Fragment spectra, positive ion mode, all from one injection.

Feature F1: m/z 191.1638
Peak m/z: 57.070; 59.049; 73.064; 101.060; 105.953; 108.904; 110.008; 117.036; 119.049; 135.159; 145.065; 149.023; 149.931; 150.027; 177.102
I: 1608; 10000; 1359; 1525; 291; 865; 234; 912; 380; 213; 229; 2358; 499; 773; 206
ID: Ion C10H23O3+, likely [M+H]+ of C10H22O3; structure open. Class: Organooxygen compounds. Eluted at 11.4 min.
Peaks:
101.060 = C5H9O2+
73.064 = C4H9O+
59.049 = C3H7O+
57.070 = C4H9+
Chance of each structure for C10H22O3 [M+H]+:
0.17 1-(1-butoxypropan-2-yloxy)propan-2-ol, CCCCOCC(C)OCC(C)O
0.03 3-(3-butoxypropoxy)propan-1-ol, CCCCOCCCOCCCO (in silico)
0.80 none of these

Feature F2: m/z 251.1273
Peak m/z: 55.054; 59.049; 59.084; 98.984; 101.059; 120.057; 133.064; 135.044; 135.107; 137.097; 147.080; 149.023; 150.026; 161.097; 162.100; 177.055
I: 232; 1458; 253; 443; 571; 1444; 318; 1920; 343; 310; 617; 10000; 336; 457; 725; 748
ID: Ion C14H19O4+, likely [M+H]+ of C14H18O4; structure open. Class: Benzene and substituted derivatives. Eluted at 10.8 min.
Peaks:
177.055 = C10H9O3+
149.023 = C8H5O3+
147.080 = C10H11O+
135.044 = C8H7O2+
120.057 = C8H8O+•
101.059 = C5H9O2+
59.049 = C3H7O+
Chance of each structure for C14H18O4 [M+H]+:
0.14 Dipropyl phthalate, CCCOC(=O)c1ccccc1C(=O)OCCC
0.07 2-O-butyl 1-O-ethyl benzene-1,2-dicarboxylate, CCCCOC(=O)c1ccccc1C(=O)OCC
0.04 Diisopropyl phthalate, CC(C)OC(=O)c1ccccc1C(=O)OC(C)C
0.75 none of these

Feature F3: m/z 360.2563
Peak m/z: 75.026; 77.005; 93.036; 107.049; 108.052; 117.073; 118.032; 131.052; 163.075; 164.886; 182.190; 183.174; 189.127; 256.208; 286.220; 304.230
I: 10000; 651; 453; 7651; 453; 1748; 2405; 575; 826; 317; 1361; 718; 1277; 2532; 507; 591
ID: Best ion formula, uncertain: C19H38NO3S+. Another ion of the same compound would help confirm this. Eluted at 10.6 min.
Peaks:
304.230 = C16H34NO2S+
286.220 = C16H32NOS+
256.208 = C15H30NS+
189.127 = C13H17O+
183.174 = C12H23O+
182.190 = C12H24N+
163.075 = C10H11O2+
131.052 = C6H11OS+
118.032 = C4H8NOS+
117.073 = C6H13S+
107.049 = C7H7O+
93.036 = C3H9OS+
77.005 = C2H5OS+
75.026 = C3H7S+

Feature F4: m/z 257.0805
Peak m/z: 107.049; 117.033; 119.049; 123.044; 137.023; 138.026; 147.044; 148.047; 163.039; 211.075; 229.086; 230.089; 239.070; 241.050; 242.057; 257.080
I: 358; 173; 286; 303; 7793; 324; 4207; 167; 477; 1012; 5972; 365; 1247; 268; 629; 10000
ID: Composition C15H13O4+; not identified further. Eluted at 10.7 min.
Peaks:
257.080 = precursor
239.070 = C15H11O3+
229.086 = C14H13O3+
211.075 = C14H11O2+
163.039 = C9H7O3+
147.044 = C9H7O2+
137.023 = C7H5O3+
107.049 = C7H7O+

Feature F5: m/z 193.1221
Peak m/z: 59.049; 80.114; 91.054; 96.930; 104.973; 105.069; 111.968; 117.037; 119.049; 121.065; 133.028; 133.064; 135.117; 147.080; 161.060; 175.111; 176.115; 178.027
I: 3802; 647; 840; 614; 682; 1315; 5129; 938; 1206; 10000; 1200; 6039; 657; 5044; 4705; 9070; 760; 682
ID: Ion C12H17O2+, likely [M+H]+ of C12H16O2; structure open. Eluted at 11.1 min.
Peaks:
175.111 = C12H15O+
147.080 = C10H11O+
135.117 = C10H15+
133.064 = C9H9O+
121.065 = C8H9O+
119.049 = C8H7O+
105.069 = C8H9+
91.054 = C7H7+
59.049 = C3H7O+
Chance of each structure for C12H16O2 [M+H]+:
0.10 2-(5-methyl-2,3-dihydro-1-benzofuran-2-yl)propan-2-ol, Cc1ccc2c(c1)CC(C(C)(C)O)O2
0.90 none of these

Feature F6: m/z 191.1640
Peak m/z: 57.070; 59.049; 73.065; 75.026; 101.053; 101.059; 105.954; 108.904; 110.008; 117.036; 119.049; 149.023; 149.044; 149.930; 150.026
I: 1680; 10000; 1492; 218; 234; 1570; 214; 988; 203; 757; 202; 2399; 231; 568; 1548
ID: Ion C10H23O3+, likely [M+H]+ of C10H22O3; structure open. Class: Organooxygen compounds. Eluted at 11.2 min.
Peaks:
101.059 = C5H9O2+
73.065 = C4H9O+
59.049 = C3H7O+
57.070 = C4H9+
Chance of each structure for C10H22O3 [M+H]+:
0.17 1-(1-butoxypropan-2-yloxy)propan-2-ol, CCCCOCC(C)OCC(C)O
0.03 3-(3-butoxypropoxy)propan-1-ol, CCCCOCCCOCCCO (in silico)
0.80 none of these

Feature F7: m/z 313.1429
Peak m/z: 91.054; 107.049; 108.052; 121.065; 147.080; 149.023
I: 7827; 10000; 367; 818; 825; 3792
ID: Ion C19H21O4+, likely [M+H]+ of C19H20O4; structure open. Eluted at 11.5 min.
Peaks:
149.023 = C8H5O3+
147.080 = C10H11O+
121.065 = C8H9O+
107.049 = C7H7O+
91.054 = C7H7+

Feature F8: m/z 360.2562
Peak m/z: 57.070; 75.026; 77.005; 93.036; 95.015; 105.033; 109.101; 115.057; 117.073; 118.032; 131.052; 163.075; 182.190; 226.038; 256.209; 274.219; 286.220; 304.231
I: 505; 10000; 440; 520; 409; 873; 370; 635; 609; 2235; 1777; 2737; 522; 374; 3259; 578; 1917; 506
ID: C19H38NO3S+ fits the precursor and fragments; [M+H]+ of C19H37NO3S. Structure not assigned. Eluted at 11.3 min.
Peaks:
304.231 = C16H34NO2S+
286.220 = C16H32NOS+
274.219 = C15H32NOS+
256.209 = C15H30NS+
182.190 = C12H24N+
163.075 = C10H11O2+
131.052 = C6H11OS+
118.032 = C4H8NOS+
117.073 = C6H13S+
115.057 = C6H11S+
105.033 = C7H5O+
95.015 = C2H7O2S+
93.036 = C3H9OS+
77.005 = C2H5OS+
75.026 = C3H7S+
57.070 = C4H9+

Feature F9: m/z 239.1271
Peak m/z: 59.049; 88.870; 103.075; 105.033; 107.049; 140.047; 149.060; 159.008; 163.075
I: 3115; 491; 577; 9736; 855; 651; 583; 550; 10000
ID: Ion C13H19O4+, likely [M+H]+ of C13H18O4; structure open. Eluted at 11.1 min.
Peaks:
163.075 = C10H11O2+
149.060 = C9H9O2+
107.049 = C7H7O+
105.033 = C7H5O+
103.075 = C5H11O2+
59.049 = C3H7O+
Chance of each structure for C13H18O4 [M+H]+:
0.14 2-[2-(2-methoxyethoxy)ethoxy]-1-phenylethanone, COCCOCCOCC(=O)c1ccccc1
0.09 1-(2-hydroxypropoxy)propan-2-yl benzoate, CC(O)COCC(C)OC(=O)c1ccccc1
0.77 none of these

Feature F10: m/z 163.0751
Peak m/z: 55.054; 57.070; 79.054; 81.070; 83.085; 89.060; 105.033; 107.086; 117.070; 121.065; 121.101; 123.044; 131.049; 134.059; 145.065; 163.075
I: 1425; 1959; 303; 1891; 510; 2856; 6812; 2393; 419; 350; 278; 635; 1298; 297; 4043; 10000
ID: Composition C10H11O2+; not identified further. Eluted at 10.7 min.
Peaks:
163.075 = precursor
145.065 = C10H9O+
131.049 = C9H7O+
123.044 = C7H7O2+
121.065 = C8H9O+
117.070 = C9H9+
107.086 = C8H11+
105.033 = C7H5O+
81.070 = C6H9+
79.054 = C6H7+
55.054 = C4H7+

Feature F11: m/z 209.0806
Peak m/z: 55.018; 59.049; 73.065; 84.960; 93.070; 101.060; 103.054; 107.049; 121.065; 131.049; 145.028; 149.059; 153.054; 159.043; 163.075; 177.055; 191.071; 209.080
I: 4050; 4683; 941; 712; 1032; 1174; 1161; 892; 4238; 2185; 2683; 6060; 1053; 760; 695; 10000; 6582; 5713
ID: Composition C11H13O4+; not identified further. Eluted at 11.3 min.
Peaks:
209.080 = precursor
191.071 = C11H11O3+
177.055 = C10H9O3+
163.075 = C10H11O2+
159.043 = C10H7O2+
153.054 = C8H9O3+
149.059 = C9H9O2+
145.028 = C9H5O2+
131.049 = C9H7O+
121.065 = C8H9O+
107.049 = C7H7O+
103.054 = C8H7+
101.060 = C5H9O2+
93.070 = C7H9+
73.065 = C4H9O+
59.049 = C3H7O+
55.018 = C3H3O+
Chance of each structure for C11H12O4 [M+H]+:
0.19 Sinapaldehyde, COc1cc(C=CC=O)cc(OC)c1O
0.06 Methyl ferulate, COC(=O)C=Cc1ccc(O)c(OC)c1
0.75 none of these

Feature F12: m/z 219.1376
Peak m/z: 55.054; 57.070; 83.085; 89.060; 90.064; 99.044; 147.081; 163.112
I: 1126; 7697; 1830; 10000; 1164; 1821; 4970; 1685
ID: Composition C14H19O2+; not identified further. Eluted at 11.2 min.
Peaks:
163.112 = C11H15O+
147.081 = C10H11O+
99.044 = C5H7O2+
83.085 = C6H11+
57.070 = C4H9+
55.054 = C4H7+

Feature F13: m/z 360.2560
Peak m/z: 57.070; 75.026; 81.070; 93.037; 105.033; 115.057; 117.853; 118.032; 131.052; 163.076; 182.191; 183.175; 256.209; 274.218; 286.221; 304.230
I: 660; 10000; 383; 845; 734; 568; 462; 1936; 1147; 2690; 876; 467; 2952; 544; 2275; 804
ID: Level 4: C19H37NO3S | [M+H]+. Eluted at 11.5 min.
Peaks:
304.230 = C16H34NO2S+
286.221 = C16H32NOS+
274.218 = C15H32NOS+
256.209 = C15H30NS+
182.191 = C12H24N+
163.076 = C10H11O2+
131.052 = C6H11OS+
118.032 = C4H8NOS+
115.057 = C6H11S+
105.033 = C7H5O+
93.037 = C3H9OS+
75.026 = C3H7S+
57.070 = C4H9+

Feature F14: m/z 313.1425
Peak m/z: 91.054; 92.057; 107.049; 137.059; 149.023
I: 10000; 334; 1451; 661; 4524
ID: [M+H]+ of C19H20O4: Benzyl butyl phthalate, CCCCOC(=O)c1ccccc1C(=O)OCc1ccccc1, or an isomer much like it. Class: Benzene and substituted derivatives. Eluted at 10.6 min.
Peaks:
149.023 = C8H5O3+
137.059 = C8H9O2+
107.049 = C7H7O+
91.054 = C7H7+
Chance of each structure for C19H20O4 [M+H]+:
0.48 Benzyl butyl phthalate, CCCCOC(=O)c1ccccc1C(=O)OCc1ccccc1
0.52 none of these

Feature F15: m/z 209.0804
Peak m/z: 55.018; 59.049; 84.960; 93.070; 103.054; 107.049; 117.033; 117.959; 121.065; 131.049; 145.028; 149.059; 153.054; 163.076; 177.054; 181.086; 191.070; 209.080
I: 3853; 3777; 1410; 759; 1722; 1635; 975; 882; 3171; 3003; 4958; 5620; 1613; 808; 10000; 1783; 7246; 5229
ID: C11H12O4, [M+H]+: Sinapaldehyde or an isomer (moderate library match). COc1cc(C=CC=O)cc(OC)c1O. (Benzenoids / Phenols). Eluted at 11.1 min.
Peaks:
209.080 = precursor
191.070 = C11H11O3+
177.054 = C10H9O3+
153.054 = C8H9O3+
149.059 = C9H9O2+
145.028 = C9H5O2+
131.049 = C9H7O+
121.065 = C8H9O+
117.033 = C8H5O+
107.049 = C7H7O+
103.054 = C8H7+
93.070 = C7H9+
55.018 = C3H3O+

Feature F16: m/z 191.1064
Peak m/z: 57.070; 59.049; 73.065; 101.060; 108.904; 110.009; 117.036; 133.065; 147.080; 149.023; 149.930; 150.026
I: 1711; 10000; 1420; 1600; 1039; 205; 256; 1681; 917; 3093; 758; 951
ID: Composition C12H15O2+; not identified further. Eluted at 10.7 min.
Peaks:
147.080 = C10H11O+
133.065 = C9H9O+
101.060 = C5H9O2+
73.065 = C4H9O+
59.049 = C3H7O+
57.070 = C4H9+

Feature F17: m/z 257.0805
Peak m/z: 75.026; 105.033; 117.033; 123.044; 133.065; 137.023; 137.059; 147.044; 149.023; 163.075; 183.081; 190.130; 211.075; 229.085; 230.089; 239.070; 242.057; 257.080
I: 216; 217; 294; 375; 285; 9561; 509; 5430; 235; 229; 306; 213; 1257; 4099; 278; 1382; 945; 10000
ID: Ion C15H13O4+, likely [M+H]+ of C15H12O4; structure open. Eluted at 11.2 min.
Peaks:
257.080 = precursor
239.070 = C15H11O3+
229.085 = C14H13O3+
211.075 = C14H11O2+
147.044 = C9H7O2+
137.059 = C8H9O2+
137.023 = C7H5O3+
Chance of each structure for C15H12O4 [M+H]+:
0.24 isoliquiritigenin, O=C(C=Cc1ccc(O)cc1)c1ccc(O)cc1O
0.11 Liquiritigenin, O=C1CC(c2ccc(O)cc2)Oc2cc(O)ccc21
0.08 O=C1C(=C2C=CC(O)=CC2)COc2cc(O)ccc21
0.04 2-Dehydro-O-desmethylangolensin, C=C(C(=O)c1ccc(O)cc1O)c1ccc(O)cc1
0.53 none of these

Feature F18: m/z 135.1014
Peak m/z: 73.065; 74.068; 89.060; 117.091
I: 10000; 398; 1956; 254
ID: Composition C6H15O3+; not identified further. Class: Organooxygen compounds. Eluted at 10.7 min.
Peaks:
89.060 = C4H9O2+
73.065 = C4H9O+

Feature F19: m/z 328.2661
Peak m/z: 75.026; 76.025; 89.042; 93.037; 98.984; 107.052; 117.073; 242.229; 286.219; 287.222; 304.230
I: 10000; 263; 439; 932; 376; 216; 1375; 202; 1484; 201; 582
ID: Ion C19H38NOS+; neutral C19H37NOS, RDBE 2; structure open. Eluted at 10.9 min.
Peaks:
286.219 = C16H32NOS+
117.073 = C6H13S+
93.037 = C3H9OS+
89.042 = C4H9S+
75.026 = C3H7S+

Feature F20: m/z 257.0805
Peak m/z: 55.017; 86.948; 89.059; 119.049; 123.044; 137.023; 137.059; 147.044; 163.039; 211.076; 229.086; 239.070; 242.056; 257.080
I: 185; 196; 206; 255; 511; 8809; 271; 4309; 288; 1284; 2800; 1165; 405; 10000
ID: Ion C15H13O4+, likely [M+H]+ of C15H12O4; structure open. Eluted at 11.4 min.
Peaks:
257.080 = precursor
239.070 = C15H11O3+
229.086 = C14H13O3+
211.076 = C14H11O2+
147.044 = C9H7O2+
137.023 = C7H5O3+
123.044 = C7H7O2+
Chance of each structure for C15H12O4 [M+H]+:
0.25 isoliquiritigenin, O=C(C=Cc1ccc(O)cc1)c1ccc(O)cc1O
0.11 Liquiritigenin, O=C1CC(c2ccc(O)cc2)Oc2cc(O)ccc21
0.08 O=C1C(=C2C=CC(O)=CC2)COc2cc(O)ccc21
0.04 2-Dehydro-O-desmethylangolensin, C=C(C(=O)c1ccc(O)cc1O)c1ccc(O)cc1
0.52 none of these

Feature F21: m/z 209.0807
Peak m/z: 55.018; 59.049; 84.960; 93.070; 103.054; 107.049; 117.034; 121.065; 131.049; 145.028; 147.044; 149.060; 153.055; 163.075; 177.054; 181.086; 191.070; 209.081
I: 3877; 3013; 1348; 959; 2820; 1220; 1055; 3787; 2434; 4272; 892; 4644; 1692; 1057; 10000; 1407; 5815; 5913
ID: C11H12O4, [M+H]+: Sinapaldehyde or an isomer (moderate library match). COc1cc(C=CC=O)cc(OC)c1O. Class: Phenols. Eluted at 10.9 min.
Peaks:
209.081 = precursor
191.070 = C11H11O3+
177.054 = C10H9O3+
153.055 = C8H9O3+
149.060 = C9H9O2+
147.044 = C9H7O2+
145.028 = C9H5O2+
131.049 = C9H7O+
121.065 = C8H9O+
117.034 = C8H5O+
107.049 = C7H7O+
103.054 = C8H7+
93.070 = C7H9+
55.018 = C3H3O+

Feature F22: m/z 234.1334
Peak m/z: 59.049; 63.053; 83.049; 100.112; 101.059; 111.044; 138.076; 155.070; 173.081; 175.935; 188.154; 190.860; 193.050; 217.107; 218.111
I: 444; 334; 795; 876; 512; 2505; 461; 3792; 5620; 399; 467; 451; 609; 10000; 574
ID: Composition C10H20NO5+; not identified further. Eluted at 11.4 min.
Peaks:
217.107 = C10H17O5+
173.081 = C8H13O4+
155.070 = C8H11O3+
111.044 = C6H7O2+
101.059 = C5H9O2+
83.049 = C5H7O+
59.049 = C3H7O+

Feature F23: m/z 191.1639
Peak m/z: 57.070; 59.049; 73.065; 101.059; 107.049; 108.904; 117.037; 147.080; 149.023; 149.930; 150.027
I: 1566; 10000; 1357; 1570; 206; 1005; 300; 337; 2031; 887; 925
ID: Ion C10H23O3+, likely [M+H]+ of C10H22O3; structure open. Class: Organooxygen compounds. Eluted at 11.0 min.
Peaks:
101.059 = C5H9O2+
73.065 = C4H9O+
59.049 = C3H7O+
57.070 = C4H9+
Chance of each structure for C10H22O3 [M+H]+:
0.17 1-(1-butoxypropan-2-yloxy)propan-2-ol, CCCCOCC(C)OCC(C)O
0.03 3-(3-butoxypropoxy)propan-1-ol, CCCCOCCCOCCCO (in silico)
0.80 none of these

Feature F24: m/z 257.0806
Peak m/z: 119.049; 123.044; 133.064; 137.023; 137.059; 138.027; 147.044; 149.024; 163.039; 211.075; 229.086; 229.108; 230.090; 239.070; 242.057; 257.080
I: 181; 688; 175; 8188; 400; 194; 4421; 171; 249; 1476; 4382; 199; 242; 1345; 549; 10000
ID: Ion C15H13O4+, likely [M+H]+ of C15H12O4; structure open. Eluted at 10.9 min.
Peaks:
257.080 = precursor
239.070 = C15H11O3+
229.086 = C14H13O3+
211.075 = C14H11O2+
147.044 = C9H7O2+
137.059 = C8H9O2+
137.023 = C7H5O3+
123.044 = C7H7O2+
Chance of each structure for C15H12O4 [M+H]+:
0.24 isoliquiritigenin, O=C(C=Cc1ccc(O)cc1)c1ccc(O)cc1O
0.11 Liquiritigenin, O=C1CC(c2ccc(O)cc2)Oc2cc(O)ccc21
0.08 O=C1C(=C2C=CC(O)=CC2)COc2cc(O)ccc21
0.04 2-Dehydro-O-desmethylangolensin, C=C(C(=O)c1ccc(O)cc1O)c1ccc(O)cc1
0.53 none of these

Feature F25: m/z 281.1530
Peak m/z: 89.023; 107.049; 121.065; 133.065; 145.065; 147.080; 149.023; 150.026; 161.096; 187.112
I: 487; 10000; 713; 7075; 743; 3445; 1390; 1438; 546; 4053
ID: Composition C19H21O2+; not identified further. Another ion of the same compound would help confirm this. Eluted at 10.7 min.
Peaks:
187.112 = C13H15O+
161.096 = C11H13O+
147.080 = C10H11O+
145.065 = C10H9O+
133.065 = C9H9O+
121.065 = C8H9O+
107.049 = C7H7O+

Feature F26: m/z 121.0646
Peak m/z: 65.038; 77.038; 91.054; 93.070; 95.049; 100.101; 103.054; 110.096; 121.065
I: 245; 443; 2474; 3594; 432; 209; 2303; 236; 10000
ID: Composition C8H9O+; not identified further. May be an in-source fragment. Eluted at 10.7 min.
Peaks:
121.065 = precursor
103.054 = C8H7+
95.049 = C6H7O+
93.070 = C7H9+
91.054 = C7H7+
77.038 = C6H5+
65.038 = C5H5+

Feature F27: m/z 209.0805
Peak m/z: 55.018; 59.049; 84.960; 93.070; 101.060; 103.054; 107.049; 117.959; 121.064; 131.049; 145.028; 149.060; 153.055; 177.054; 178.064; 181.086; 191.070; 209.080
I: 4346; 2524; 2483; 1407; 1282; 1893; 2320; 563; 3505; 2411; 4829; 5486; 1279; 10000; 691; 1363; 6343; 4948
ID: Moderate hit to Sinapaldehyde, COc1cc(C=CC=O)cc(OC)c1O; C11H12O4 as [M+H]+. The formula is firmer than the structure. (Benzenoids / Phenols). Eluted at 10.6 min.
Peaks:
209.080 = precursor
191.070 = C11H11O3+
177.054 = C10H9O3+
153.055 = C8H9O3+
149.060 = C9H9O2+
145.028 = C9H5O2+
131.049 = C9H7O+
121.064 = C8H9O+
107.049 = C7H7O+
103.054 = C8H7+
93.070 = C7H9+
55.018 = C3H3O+

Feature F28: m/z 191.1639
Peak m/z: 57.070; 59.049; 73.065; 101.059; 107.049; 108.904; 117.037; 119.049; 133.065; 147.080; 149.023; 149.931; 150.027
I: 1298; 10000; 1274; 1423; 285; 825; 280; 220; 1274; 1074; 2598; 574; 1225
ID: Ion C10H23O3+, likely [M+H]+ of C10H22O3; structure open. Class: Organooxygen compounds. Eluted at 10.7 min.
Peaks:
101.059 = C5H9O2+
73.065 = C4H9O+
59.049 = C3H7O+
57.070 = C4H9+
Chance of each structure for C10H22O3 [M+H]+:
0.17 1-(1-butoxypropan-2-yloxy)propan-2-ol, CCCCOCC(C)OCC(C)O
0.03 3-(3-butoxypropoxy)propan-1-ol, CCCCOCCCOCCCO (in silico)
0.80 none of these

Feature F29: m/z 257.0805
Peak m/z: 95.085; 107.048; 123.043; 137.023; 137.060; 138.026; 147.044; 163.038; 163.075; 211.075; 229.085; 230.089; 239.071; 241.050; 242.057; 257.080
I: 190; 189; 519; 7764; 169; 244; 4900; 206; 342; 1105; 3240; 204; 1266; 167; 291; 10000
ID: Ion C15H13O4+, likely [M+H]+ of C15H12O4; structure open. Eluted at 11.0 min.
Peaks:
257.080 = precursor
229.085 = C14H13O3+
211.075 = C14H11O2+
147.044 = C9H7O2+
137.023 = C7H5O3+
123.043 = C7H7O2+
Chance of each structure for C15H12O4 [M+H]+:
0.25 isoliquiritigenin, O=C(C=Cc1ccc(O)cc1)c1ccc(O)cc1O
0.11 Liquiritigenin, O=C1CC(c2ccc(O)cc2)Oc2cc(O)ccc21
0.08 O=C1C(=C2C=CC(O)=CC2)COc2cc(O)ccc21
0.04 2-Dehydro-O-desmethylangolensin, C=C(C(=O)c1ccc(O)cc1O)c1ccc(O)cc1
0.52 none of these

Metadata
The study covers: Aspergillaceae sp., Meruliaceae sp.
Acquired on: Q Exactive Plus
Extract: 50/50 methanol/water
Material: unwetted wood shavings
Project: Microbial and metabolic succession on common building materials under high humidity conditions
Tags: metabolomics, built environment, wood
